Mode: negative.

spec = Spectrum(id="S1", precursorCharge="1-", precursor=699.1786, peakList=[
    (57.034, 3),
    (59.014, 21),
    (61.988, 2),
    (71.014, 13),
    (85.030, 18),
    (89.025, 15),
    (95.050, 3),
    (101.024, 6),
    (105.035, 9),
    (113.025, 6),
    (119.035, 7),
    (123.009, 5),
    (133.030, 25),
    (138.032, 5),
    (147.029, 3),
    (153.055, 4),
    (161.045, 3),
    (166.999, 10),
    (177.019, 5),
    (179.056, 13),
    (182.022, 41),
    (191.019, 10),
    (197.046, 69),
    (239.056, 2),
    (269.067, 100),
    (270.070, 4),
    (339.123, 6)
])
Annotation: Likely formula C30H36O19 ([M-H]-, ion C30H35O19-). Class: Tannins. (p = 0.81). Energy setting: 27.5.
Peaks:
59.014 C2H3O2-
71.014 C3H3O2-
85.030 C4H5O2-
89.025 C3H5O3-
101.024 C4H5O3-
105.035 C7H5O-
113.025 C5H5O3-
119.035 C4H7O4-
133.030 C8H5O2-
153.055 C8H9O3-
177.019 C9H5O4-
179.056 C6H11O6-
182.022 C8H6O5-•
191.019 C6H7O7-
197.046 C9H9O5-
269.067 C12H13O7-

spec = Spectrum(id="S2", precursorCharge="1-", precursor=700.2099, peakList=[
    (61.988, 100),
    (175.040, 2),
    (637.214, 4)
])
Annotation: Level 4: C30H38NO18-. Energy setting: 27.5.

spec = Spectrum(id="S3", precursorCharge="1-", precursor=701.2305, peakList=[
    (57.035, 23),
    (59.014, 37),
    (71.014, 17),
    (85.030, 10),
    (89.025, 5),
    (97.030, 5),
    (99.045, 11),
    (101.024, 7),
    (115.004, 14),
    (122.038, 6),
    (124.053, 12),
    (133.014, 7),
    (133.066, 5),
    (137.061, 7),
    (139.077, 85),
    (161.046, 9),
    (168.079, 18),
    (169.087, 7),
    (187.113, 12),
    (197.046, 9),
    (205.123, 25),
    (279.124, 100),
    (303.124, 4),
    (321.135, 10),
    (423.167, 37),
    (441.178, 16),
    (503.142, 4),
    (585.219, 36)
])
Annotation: Ion formula probably C31H41O18-. (p = 0.88). Energy setting: 27.5.
Peaks:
57.035 C3H5O-
59.014 C2H3O2-
71.014 C3H3O2-
85.030 C4H5O2-
89.025 C3H5O3-
97.030 C5H5O2-
99.045 C5H7O2-
101.024 C4H5O3-
115.004 C4H3O4-
124.053 C7H8O2-•
133.014 C4H5O5-
133.066 C9H9O-
137.061 C8H9O2-
139.077 C8H11O2-
161.046 C6H9O5-
168.079 C9H12O3-•
169.087 C9H13O3-
187.113 C13H15O-
197.046 C9H9O5-
205.123 C13H17O2-
279.124 C15H19O5-
303.124 C17H19O5-
321.135 C17H21O6-
423.167 C21H27O9-
441.178 C21H29O10-
503.142 C21H27O14-
585.219 C27H37O14-

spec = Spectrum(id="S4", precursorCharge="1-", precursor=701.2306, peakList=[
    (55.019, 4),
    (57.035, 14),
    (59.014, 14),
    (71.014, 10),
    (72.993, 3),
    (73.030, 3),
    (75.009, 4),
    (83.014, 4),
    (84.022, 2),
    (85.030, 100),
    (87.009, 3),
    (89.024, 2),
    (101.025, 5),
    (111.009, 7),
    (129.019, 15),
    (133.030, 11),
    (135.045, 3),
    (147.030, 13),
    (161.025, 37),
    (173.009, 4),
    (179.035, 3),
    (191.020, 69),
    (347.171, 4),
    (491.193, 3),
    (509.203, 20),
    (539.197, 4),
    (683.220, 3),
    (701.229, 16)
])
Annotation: Likely formula C31H42O18 ([M-H]-, ion C31H41O18-). (p = 0.96). Energy setting: 27.5.
Peaks:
57.035 C3H5O-
59.014 C2H3O2-
71.014 C3H3O2-
83.014 C4H3O2-
85.030 C4H5O2-
101.025 C4H5O3-
111.009 C5H3O3-
129.019 C5H5O4-
133.030 C8H5O2-
147.030 C5H7O5-
161.025 C9H5O3-
173.009 C6H5O6-
191.020 C6H7O7-
347.171 C16H27O8-
509.203 C25H33O11-
701.229 precursor

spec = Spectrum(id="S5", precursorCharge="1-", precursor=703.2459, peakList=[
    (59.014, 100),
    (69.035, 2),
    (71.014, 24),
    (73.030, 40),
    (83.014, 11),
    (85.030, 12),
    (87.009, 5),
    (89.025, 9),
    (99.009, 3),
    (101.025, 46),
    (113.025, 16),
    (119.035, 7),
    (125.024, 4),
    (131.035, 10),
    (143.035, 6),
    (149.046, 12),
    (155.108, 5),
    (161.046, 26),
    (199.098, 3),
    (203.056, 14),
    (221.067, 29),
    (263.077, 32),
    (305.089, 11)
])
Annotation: The ion is C31H43O18-. (p = 0.95). Energy setting: 27.5.
Peaks:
59.014 C2H3O2-
71.014 C3H3O2-
73.030 C3H5O2-
83.014 C4H3O2-
85.030 C4H5O2-
87.009 C3H3O3-
89.025 C3H5O3-
101.025 C4H5O3-
113.025 C5H5O3-
119.035 C4H7O4-
131.035 C5H7O4-
143.035 C6H7O4-
149.046 C5H9O5-
155.108 C9H15O2-
161.046 C6H9O5-
203.056 C8H11O6-
221.067 C8H13O7-
263.077 C10H15O8-
305.089 C12H17O9-

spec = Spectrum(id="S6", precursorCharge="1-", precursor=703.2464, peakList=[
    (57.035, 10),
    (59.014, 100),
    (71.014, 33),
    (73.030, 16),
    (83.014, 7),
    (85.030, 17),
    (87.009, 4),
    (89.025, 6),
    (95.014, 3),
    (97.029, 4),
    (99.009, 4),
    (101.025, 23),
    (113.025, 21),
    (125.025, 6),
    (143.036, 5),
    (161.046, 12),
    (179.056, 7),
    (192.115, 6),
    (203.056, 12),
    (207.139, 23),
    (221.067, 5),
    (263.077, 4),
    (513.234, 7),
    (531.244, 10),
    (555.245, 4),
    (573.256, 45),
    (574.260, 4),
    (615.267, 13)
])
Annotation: The ion is C31H43O18-. (p = 0.95). Energy setting: 27.5.
Peaks:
57.035 C3H5O-
59.014 C2H3O2-
71.014 C3H3O2-
73.030 C3H5O2-
83.014 C4H3O2-
85.030 C4H5O2-
87.009 C3H3O3-
89.025 C3H5O3-
97.029 C5H5O2-
99.009 C4H3O3-
101.025 C4H5O3-
113.025 C5H5O3-
125.025 C6H5O3-
143.036 C6H7O4-
161.046 C6H9O5-
179.056 C6H11O6-
203.056 C8H11O6-
207.139 C13H19O2-
221.067 C8H13O7-
263.077 C10H15O8-
513.234 C25H37O11-
555.245 C27H39O12-
573.256 C27H41O13-
615.267 C29H43O14- loss of C2O4

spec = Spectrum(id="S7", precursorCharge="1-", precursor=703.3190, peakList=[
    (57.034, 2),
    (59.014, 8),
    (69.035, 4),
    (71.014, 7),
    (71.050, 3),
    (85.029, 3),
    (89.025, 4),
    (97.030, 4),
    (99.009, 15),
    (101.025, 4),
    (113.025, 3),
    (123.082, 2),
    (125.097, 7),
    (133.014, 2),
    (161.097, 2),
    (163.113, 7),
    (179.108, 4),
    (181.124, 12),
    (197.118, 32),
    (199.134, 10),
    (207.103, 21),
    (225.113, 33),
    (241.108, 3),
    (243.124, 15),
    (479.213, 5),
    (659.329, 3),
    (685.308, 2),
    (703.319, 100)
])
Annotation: Likely formula C33H52O16 ([M-H]-, ion C33H51O16-). (p = 0.75). Energy setting: 27.5.
Peaks:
57.034 C3H5O-
59.014 C2H3O2-
69.035 C4H5O-
71.014 C3H3O2-
71.050 C4H7O-
85.029 C4H5O2-
89.025 C3H5O3-
97.030 C5H5O2-
99.009 C4H3O3-
101.025 C4H5O3-
113.025 C5H5O3-
123.082 C8H11O-
125.097 C8H13O-
133.014 C4H5O5-
161.097 C11H13O-
163.113 C11H15O-
179.108 C11H15O2-
181.124 C11H17O2-
197.118 C11H17O3-
199.134 C11H19O3-
207.103 C12H15O3-
225.113 C12H17O4-
241.108 C12H17O5-
243.124 C12H19O5-
479.213 C21H35O12-
659.329 C32H51O14- loss of CO2
685.308 C33H49O15- loss of H2O
703.319 precursor

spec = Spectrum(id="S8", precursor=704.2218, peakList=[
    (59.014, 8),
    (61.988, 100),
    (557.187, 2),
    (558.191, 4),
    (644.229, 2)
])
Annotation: No confident match or formula. Energy setting: 27.5.

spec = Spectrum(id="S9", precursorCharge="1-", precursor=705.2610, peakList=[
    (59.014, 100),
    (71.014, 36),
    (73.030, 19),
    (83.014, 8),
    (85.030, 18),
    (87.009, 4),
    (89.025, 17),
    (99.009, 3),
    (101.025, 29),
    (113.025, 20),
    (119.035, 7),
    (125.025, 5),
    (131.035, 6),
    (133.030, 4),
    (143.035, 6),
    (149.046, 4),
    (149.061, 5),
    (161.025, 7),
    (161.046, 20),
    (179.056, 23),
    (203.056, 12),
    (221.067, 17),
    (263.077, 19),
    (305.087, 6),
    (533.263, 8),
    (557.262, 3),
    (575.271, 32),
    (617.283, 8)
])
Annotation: The ion is C31H45O18-. (p = 0.96). Energy setting: 27.5.
Peaks:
59.014 C2H3O2-
71.014 C3H3O2-
73.030 C3H5O2-
83.014 C4H3O2-
85.030 C4H5O2-
89.025 C3H5O3-
101.025 C4H5O3-
113.025 C5H5O3-
119.035 C4H7O4-
125.025 C6H5O3-
131.035 C5H7O4-
143.035 C6H7O4-
149.046 C5H9O5-
149.061 C9H9O2-
161.025 C9H5O3-
161.046 C6H9O5-
179.056 C6H11O6-
203.056 C8H11O6-
221.067 C8H13O7-
263.077 C10H15O8-
305.087 C12H17O9-
575.271 C27H43O13-
617.283 C29H45O14- loss of C2O4

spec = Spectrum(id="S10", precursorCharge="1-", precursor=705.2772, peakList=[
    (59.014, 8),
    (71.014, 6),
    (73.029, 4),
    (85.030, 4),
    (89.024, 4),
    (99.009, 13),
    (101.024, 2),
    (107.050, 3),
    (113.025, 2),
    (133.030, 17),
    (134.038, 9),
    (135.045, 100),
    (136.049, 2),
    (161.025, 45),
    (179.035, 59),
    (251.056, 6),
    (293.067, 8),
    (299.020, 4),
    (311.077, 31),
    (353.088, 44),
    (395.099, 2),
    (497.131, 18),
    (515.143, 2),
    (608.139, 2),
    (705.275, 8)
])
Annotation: The ion is C35H45O15-. (p = 0.91). Energy setting: 27.5.
Peaks:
59.014 C2H3O2-
71.014 C3H3O2-
73.029 C3H5O2-
99.009 C4H3O3-
133.030 C8H5O2-
135.045 C8H7O2-
161.025 C9H5O3-
179.035 C9H7O4-
251.056 C12H11O6-
293.067 C14H13O7-
311.077 C14H15O8-
353.088 C16H17O9-
497.131 C22H25O13-
705.275 precursor

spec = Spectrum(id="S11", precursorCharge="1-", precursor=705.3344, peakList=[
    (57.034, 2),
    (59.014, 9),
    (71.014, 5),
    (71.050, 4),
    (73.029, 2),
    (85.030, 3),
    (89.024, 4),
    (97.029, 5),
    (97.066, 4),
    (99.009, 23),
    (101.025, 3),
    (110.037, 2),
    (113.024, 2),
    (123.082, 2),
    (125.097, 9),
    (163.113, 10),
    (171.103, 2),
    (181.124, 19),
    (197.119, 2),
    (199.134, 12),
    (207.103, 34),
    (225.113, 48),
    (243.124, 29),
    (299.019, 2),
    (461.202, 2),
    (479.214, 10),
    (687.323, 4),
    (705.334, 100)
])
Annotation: The ion is C33H53O16-. (p = 0.98). Energy setting: 27.5.
Peaks:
59.014 C2H3O2-
71.014 C3H3O2-
71.050 C4H7O-
85.030 C4H5O2-
89.024 C3H5O3-
97.029 C5H5O2-
97.066 C6H9O-
99.009 C4H3O3-
101.025 C4H5O3-
113.024 C5H5O3-
123.082 C8H11O-
125.097 C8H13O-
163.113 C11H15O-
181.124 C11H17O2-
197.119 C11H17O3-
199.134 C11H19O3-
207.103 C12H15O3-
225.113 C12H17O4-
243.124 C12H19O5-
479.214 C21H35O12-
687.323 C33H51O15- loss of H2O
705.334 precursor

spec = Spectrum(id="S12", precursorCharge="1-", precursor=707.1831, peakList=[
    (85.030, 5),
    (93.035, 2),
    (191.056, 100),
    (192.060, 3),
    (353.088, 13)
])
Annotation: The ion is C32H35O18-. Class: Organooxygen compounds. (p = 1.00). Energy setting: 27.5.
Possible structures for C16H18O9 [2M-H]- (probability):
Chlorogenic Acid, O=C(C=Cc1ccc(O)c(O)c1)OC1CC(O)(C(=O)O)CC(O)C1O 30%
not listed 70%
Peaks:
85.030 C4H5O2-
191.056 C7H11O6-
353.088 C16H17O9-

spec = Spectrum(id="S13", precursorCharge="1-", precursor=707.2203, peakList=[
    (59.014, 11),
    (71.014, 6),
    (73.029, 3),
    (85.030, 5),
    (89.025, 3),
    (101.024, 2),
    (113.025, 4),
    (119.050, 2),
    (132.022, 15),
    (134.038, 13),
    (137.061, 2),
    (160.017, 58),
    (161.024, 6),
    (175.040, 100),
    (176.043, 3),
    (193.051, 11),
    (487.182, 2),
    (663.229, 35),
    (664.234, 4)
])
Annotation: Likely formula C33H40O17 ([M-H]-, ion C33H39O17-). Class: Cinnamic acids and derivatives. (p = 0.98). Energy setting: 27.5.
Peaks:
59.014 C2H3O2-
71.014 C3H3O2-
85.030 C4H5O2-
113.025 C5H5O3-
134.038 C8H6O2-•
161.024 C9H5O3-
175.040 C10H7O3-
193.051 C10H9O4-
663.229 C32H39O15- loss of CO2

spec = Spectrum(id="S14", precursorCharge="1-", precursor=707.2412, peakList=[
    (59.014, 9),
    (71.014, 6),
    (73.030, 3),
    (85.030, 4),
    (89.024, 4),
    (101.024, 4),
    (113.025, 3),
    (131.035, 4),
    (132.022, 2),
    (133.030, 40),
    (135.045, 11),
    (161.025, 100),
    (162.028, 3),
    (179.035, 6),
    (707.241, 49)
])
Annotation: Best formula C30H44O19 as [M-H]-; not identified further. Energy setting: 27.5.
Peaks:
59.014 C2H3O2-
71.014 C3H3O2-
85.030 C4H5O2-
133.030 C8H5O2-
135.045 C8H7O2-
161.025 C9H5O3-
179.035 C9H7O4-
707.241 precursor

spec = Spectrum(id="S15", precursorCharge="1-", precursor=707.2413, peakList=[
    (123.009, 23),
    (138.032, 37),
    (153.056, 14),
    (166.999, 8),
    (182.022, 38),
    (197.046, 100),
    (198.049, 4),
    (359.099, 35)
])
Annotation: Likely formula C30H44O19 ([M-H]-, ion C30H43O19-). (p = 0.70). Energy setting: 27.5.
Peaks:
138.032 C7H6O3-•
153.056 C8H9O3-
182.022 C8H6O5-•
197.046 C9H9O5-
359.099 C15H19O10-

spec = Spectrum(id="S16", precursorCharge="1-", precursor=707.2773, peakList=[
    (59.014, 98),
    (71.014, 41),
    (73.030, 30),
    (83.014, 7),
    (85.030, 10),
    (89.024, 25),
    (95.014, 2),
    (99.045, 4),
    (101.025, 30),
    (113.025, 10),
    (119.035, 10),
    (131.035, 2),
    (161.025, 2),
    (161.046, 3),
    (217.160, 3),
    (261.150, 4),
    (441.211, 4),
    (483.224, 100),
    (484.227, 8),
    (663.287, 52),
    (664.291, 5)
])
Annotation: The ion is C31H47O18-. (p = 0.92). Energy setting: 27.5.
Peaks:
59.014 C2H3O2-
71.014 C3H3O2-
73.030 C3H5O2-
83.014 C4H3O2-
85.030 C4H5O2-
89.024 C3H5O3-
101.025 C4H5O3-
113.025 C5H5O3-
119.035 C4H7O4-
483.224 C24H35O10-
663.287 C30H47O16- loss of CO2

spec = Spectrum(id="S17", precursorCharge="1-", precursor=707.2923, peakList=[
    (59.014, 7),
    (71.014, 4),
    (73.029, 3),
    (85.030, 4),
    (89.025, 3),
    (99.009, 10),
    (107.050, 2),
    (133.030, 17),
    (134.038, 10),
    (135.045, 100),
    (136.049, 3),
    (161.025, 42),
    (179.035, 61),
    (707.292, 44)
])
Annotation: Likely formula C35H48O15 ([M-H]-, ion C35H47O15-). (p = 0.86). Energy setting: 27.5.
Peaks:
59.014 C2H3O2-
71.014 C3H3O2-
99.009 C4H3O3-
133.030 C8H5O2-
135.045 C8H7O2-
161.025 C9H5O3-
179.035 C9H7O4-
707.292 precursor

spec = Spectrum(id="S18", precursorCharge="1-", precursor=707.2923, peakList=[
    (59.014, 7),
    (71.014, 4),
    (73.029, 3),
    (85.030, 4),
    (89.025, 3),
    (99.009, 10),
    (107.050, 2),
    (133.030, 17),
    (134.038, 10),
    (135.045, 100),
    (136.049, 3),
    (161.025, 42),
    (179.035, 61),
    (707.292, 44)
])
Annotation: Likely formula C35H48O15 ([M-H]-, ion C35H47O15-). (p = 0.86). Energy setting: 27.5.
Peaks:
59.014 C2H3O2-
71.014 C3H3O2-
99.009 C4H3O3-
133.030 C8H5O2-
135.045 C8H7O2-
161.025 C9H5O3-
179.035 C9H7O4-
707.292 precursor

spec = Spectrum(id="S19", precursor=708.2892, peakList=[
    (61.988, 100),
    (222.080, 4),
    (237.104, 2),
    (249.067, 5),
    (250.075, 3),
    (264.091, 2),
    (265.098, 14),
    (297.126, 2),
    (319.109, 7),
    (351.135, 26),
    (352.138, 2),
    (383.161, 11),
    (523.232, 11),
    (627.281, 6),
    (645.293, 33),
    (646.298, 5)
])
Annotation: No annotation. Energy setting: 27.5.

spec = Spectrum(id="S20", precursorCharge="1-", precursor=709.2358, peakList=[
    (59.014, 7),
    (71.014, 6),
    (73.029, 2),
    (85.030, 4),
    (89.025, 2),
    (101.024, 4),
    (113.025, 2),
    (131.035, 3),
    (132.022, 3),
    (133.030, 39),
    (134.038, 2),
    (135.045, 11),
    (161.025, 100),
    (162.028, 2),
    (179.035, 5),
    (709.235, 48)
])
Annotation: Likely formula C33H42O17 ([M-H]-, ion C33H41O17-). (p = 0.88). Energy setting: 27.5.
Peaks:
59.014 C2H3O2-
71.014 C3H3O2-
101.024 C4H5O3-
133.030 C8H5O2-
135.045 C8H7O2-
161.025 C9H5O3-
179.035 C9H7O4-
709.235 precursor

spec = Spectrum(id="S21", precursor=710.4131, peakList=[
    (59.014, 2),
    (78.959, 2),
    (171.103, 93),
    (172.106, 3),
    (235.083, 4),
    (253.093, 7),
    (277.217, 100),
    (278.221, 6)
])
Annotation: Unknown. Energy setting: 27.5.

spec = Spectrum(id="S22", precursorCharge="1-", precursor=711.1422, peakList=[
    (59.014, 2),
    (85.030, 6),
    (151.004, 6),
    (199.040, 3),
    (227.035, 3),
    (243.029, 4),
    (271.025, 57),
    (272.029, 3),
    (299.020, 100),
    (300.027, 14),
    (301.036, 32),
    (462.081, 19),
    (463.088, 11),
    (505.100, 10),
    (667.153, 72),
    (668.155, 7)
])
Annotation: quercetin 3-O-(6''-malonyl-glucoside) 7-O-glucoside, O=C(O)CC(=O)OCC1OC(Oc2c(-c3ccc(O)c(O)c3)oc3cc(OC4OC(CO)C(O)C(O)C4O)cc(O)c3c2=O)C(O)C(O)C1O or a close isomer (C30H32O20, [M-H]-). Class: Flavonoids. (p = 0.98). Energy setting: 27.5.
Possible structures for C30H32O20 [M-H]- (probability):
quercetin 3-O-(6''-malonyl-glucoside) 7-O-glucoside, O=C(O)CC(=O)OCC1OC(Oc2c(-c3ccc(O)c(O)c3)oc3cc(OC4OC(CO)C(O)C(O)C4O)cc(O)c3c2=O)C(O)C(O)C1O 16%
O=C(O)CC(=O)OCC1OC(Oc2c(-c3ccc(OC4OC(CO)C(O)C(O)C4O)c(O)c3)oc3cc(O)cc(O)c3c2=O)C(O)C(O)C1O 8%
not listed 76%
Peaks:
85.030 C4H5O2-
301.036 C15H9O7-
462.081 C21H18O12-•
463.088 C21H19O12-
505.100 C23H21O13-
667.153 C29H31O18- loss of CO2

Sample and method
Study organism: Leonurus japonicus
Instrument: Q Exactive
Data set: Reference metabolome of Leonurus japonicus, several tissues, redundant spectra removed
